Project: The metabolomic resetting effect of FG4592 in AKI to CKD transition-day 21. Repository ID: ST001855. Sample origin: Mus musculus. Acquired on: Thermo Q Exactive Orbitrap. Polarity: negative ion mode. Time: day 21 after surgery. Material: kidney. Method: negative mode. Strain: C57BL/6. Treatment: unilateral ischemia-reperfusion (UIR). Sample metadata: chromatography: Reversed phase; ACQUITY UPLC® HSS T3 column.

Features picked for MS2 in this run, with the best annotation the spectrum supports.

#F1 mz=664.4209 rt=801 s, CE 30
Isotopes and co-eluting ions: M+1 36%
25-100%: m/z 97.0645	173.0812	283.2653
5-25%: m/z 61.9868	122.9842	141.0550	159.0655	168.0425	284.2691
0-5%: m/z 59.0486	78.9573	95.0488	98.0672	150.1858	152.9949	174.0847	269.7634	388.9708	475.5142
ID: No annotation.

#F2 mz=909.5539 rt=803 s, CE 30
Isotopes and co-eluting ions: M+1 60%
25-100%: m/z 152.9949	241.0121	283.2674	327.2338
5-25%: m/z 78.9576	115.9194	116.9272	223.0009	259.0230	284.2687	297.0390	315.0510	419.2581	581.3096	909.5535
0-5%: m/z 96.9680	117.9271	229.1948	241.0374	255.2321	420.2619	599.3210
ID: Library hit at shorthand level: PI 40:6 | C49H83O13P | [M-H]-. Belongs to phosphatidylinositol.
Assigned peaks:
- m/z 297.0390 C16H9O6-
- m/z 259.0230 C13H7O6-
- m/z 229.1948 C17H25-
- m/z 152.9949 C3H6O5P-
- m/z 78.9576 O3P-

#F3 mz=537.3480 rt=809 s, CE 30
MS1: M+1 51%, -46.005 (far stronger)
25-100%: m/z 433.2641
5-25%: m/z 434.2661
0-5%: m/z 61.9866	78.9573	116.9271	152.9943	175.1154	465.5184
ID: Not annotated.

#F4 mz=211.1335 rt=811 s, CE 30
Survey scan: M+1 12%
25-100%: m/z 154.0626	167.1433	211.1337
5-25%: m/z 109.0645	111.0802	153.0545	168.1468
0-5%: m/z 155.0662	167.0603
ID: Composition C12H19O3-; not identified further.
Assigned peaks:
- m/z 211.1337 C12H19O3- precursor
- m/z 167.1433 C11H19O- loss of CO2
- m/z 153.0545 C8H9O3- loss of C4H10
- m/z 111.0802 C7H11O- loss of C5H8O2
- m/z 109.0645 C7H9O- loss of C5H10O2

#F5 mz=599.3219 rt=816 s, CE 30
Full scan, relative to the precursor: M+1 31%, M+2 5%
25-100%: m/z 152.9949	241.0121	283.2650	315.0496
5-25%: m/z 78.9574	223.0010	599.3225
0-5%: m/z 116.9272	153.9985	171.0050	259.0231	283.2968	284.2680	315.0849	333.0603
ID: Lipid LPI 18:0 (C27H53O12P, [M-H]-), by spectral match. (lysophosphatidylinositol).
Assigned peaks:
- m/z 259.0231 C13H7O6-
- m/z 152.9949 C3H6O5P-
- m/z 78.9574 O3P-

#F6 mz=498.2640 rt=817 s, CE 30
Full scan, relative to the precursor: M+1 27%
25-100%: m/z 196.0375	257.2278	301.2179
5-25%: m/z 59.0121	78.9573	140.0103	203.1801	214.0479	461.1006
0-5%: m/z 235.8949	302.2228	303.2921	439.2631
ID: Composition C25H41NO7P-; not identified further. Class: Glycerophospholipids.
Assigned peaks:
- m/z 301.2179 C20H29O2- loss of C5H12NO5P
- m/z 257.2278 C19H29-
- m/z 203.1801 C15H23-
- m/z 140.0103 C2H7NO4P-
- m/z 78.9573 O3P-
- m/z 59.0121 C2H3O2-

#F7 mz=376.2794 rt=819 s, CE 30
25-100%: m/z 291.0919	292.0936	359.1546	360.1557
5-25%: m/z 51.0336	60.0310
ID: Unassigned.

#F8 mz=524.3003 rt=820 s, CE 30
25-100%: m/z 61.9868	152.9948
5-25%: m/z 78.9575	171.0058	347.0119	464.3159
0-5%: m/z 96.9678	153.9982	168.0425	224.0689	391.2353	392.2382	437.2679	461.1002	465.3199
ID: Composition C24H47NO9P-; not identified further. Class: Glycerophospholipids.
Assigned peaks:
- m/z 391.2353 C23H36O3P- loss of CH11NO6
- m/z 152.9948 C3H6O5P-
- m/z 78.9575 O3P-
